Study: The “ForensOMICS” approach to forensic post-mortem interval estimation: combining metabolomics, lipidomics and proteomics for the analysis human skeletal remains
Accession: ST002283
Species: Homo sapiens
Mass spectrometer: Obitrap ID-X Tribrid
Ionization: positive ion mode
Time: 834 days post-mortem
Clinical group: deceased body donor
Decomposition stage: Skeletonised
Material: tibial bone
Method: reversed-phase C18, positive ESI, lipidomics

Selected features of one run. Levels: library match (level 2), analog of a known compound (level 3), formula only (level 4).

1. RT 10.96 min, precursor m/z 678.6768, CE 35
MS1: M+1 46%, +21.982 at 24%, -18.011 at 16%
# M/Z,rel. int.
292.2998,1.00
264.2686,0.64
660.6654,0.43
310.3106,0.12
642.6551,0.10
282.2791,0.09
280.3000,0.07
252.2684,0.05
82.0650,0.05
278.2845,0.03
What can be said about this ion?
Cer 44:1;O2, C44H87NO3, [M+H]+; ceramide by its class-specific fragments.
Assigned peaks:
- 660.6654 C44H86NO2+ (loss of H2O)
- 642.6551 C44H84NO+ (loss of 2 H2O)
- 310.3106 C20H40NO+
- 292.2998 C20H38N+
- 282.2791 C18H36NO+
- 280.3000 C19H38N+
- 264.2686 C18H34N+
- 252.2684 C17H34N+
- 82.0650 C5H8N+

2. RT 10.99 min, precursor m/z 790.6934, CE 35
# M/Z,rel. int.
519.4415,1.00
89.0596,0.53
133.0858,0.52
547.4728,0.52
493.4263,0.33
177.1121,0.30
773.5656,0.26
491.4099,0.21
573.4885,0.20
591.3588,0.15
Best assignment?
Tentative composition C49H92NO6+.
Assigned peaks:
- 573.4885 C37H65O4+
- 547.4728 C35H63O4+
- 519.4415 C33H59O4+
- 493.4263 C31H57O4+
- 491.4099 C31H55O4+

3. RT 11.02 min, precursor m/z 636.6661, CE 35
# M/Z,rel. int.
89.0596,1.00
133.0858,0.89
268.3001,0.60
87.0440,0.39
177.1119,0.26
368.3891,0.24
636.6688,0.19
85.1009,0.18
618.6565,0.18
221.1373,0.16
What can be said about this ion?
Ion formula C42H86NO2+; adduct and structure open.
Assigned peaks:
- 636.6688 C42H86NO2+ (precursor)
- 618.6565 C42H84NO+ (loss of H2O)
- 368.3891 C24H50NO+
- 268.3001 C18H38N+
- 87.0440 C4H7O2+
- 85.1009 C6H13+
Ranked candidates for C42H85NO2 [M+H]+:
- N-[(2S,3R)-3-hydroxyoctadecan-2-yl]tetracosanamide, CCCCCCCCCCCCCCCCCCCCCCCC(=O)NC(C)C(O)CCCCCCCCCCCCCCC (30%)
- N-(1-hydroxyoctadecan-2-yl)tetracosanamide, CCCCCCCCCCCCCCCCCCCCCCCC(=O)NC(CO)CCCCCCCCCCCCCCCC (5%)
- other (65%)

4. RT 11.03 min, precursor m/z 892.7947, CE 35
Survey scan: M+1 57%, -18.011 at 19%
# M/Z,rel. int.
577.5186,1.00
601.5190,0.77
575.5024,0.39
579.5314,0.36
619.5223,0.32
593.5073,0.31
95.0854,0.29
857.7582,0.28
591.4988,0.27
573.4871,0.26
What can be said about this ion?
Level 3: C55H102O7 | [M+NH4]+ | TG 52:2;O or isomer. Class: triacylglycerol.
Assigned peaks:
- 857.7582 C55H101O6+ (loss of H2O + NH3)
- 591.4988 C37H67O5+
- 577.5186 C37H69O4+
- 575.5024 C37H67O4+
- 95.0854 C7H11+

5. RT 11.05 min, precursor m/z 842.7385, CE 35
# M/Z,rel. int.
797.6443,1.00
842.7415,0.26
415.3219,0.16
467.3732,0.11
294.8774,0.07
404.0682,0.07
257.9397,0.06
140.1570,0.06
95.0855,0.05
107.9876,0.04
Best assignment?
No confident match or formula.

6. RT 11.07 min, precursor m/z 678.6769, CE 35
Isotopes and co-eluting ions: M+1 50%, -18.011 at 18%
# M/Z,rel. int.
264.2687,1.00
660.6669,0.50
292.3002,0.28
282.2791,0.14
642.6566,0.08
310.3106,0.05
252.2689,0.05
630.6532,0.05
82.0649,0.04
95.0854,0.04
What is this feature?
[M+H]+ of Cer 18:1;O2/26:0, C44H87NO3 (rule-based lipid annotation). Double-bond positions are not determined.
Assigned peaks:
- 660.6669 C44H86NO2+ (loss of H2O)
- 642.6566 C44H84NO+ (loss of 2 H2O)
- 630.6532 C43H84NO+ (loss of CH4O2)
- 310.3106 C20H40NO+
- 292.3002 C20H38N+
- 282.2791 C18H36NO+
- 264.2687 C18H34N+
- 252.2689 C17H34N+
- 95.0854 C7H11+
- 82.0649 C5H8N+

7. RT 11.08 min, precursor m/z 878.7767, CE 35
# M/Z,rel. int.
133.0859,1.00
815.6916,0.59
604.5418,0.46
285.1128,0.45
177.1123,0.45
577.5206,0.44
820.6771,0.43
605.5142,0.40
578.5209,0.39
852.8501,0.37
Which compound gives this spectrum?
Unknown.

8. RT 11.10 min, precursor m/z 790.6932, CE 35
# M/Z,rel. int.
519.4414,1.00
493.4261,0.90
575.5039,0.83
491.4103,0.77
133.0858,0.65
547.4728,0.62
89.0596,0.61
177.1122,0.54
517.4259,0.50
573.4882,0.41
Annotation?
Likely formula C49H88O6 ([M+NH4]+, ion C49H92NO6+). Likely class: Glycerolipids.
Assigned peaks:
- 575.5039 C37H67O4+
- 573.4882 C37H65O4+
- 547.4728 C35H63O4+
- 519.4414 C33H59O4+
- 517.4259 C33H57O4+
- 493.4261 C31H57O4+
- 491.4103 C31H55O4+

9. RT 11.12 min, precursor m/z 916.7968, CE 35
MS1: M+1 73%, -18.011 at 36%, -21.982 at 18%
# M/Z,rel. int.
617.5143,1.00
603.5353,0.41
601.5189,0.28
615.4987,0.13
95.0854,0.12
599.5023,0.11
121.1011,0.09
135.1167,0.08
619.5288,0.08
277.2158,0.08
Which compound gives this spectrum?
Ion formula C57H106NO7+; adduct and structure open. Likely class: Glycerolipids.
Assigned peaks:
- 619.5288 C39H71O5+
- 617.5143 C39H69O5+
- 615.4987 C39H67O5+
- 603.5353 C39H71O4+
- 601.5189 C39H69O4+
- 599.5023 C39H67O4+
- 277.2158 C18H29O2+
- 135.1167 C10H15+
- 121.1011 C9H13+
- 95.0854 C7H11+

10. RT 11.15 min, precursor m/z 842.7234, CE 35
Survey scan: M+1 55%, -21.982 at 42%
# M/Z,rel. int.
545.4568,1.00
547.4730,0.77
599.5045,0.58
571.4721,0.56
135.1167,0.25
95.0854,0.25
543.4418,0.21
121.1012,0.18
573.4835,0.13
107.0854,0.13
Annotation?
Lipid: TG 50:5 (C53H92O6, [M+NH4]+).
Assigned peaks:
- 599.5045 C39H67O4+
- 571.4721 C37H63O4+
- 547.4730 C35H63O4+
- 545.4568 C35H61O4+
- 543.4418 C35H59O4+
- 135.1167 C10H15+
- 121.1012 C9H13+
- 107.0854 C8H11+
- 95.0854 C7H11+

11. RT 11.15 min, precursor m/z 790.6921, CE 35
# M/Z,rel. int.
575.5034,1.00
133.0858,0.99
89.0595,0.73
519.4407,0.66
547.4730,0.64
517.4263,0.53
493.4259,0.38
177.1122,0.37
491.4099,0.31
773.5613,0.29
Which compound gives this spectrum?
Tentative composition C49H92NO6+.
Assigned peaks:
- 575.5034 C37H67O4+
- 547.4730 C35H63O4+
- 519.4407 C33H59O4+
- 517.4263 C33H57O4+
- 493.4259 C31H57O4+
- 491.4099 C31H55O4+

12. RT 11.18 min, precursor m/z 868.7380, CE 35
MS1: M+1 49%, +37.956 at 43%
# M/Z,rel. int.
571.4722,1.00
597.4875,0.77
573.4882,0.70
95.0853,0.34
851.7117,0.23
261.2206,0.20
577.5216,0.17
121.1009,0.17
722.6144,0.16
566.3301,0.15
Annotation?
Lipid: TG 52:6 (C55H94O6, [M+NH4]+).
Assigned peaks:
- 851.7117 C55H95O6+ (loss of NH3)
- 597.4875 C39H65O4+
- 577.5216 C40H67NO+•
- 573.4882 C37H65O4+
- 571.4722 C37H63O4+
- 261.2206 C18H29O+
- 121.1009 C9H13+
- 95.0853 C7H11+
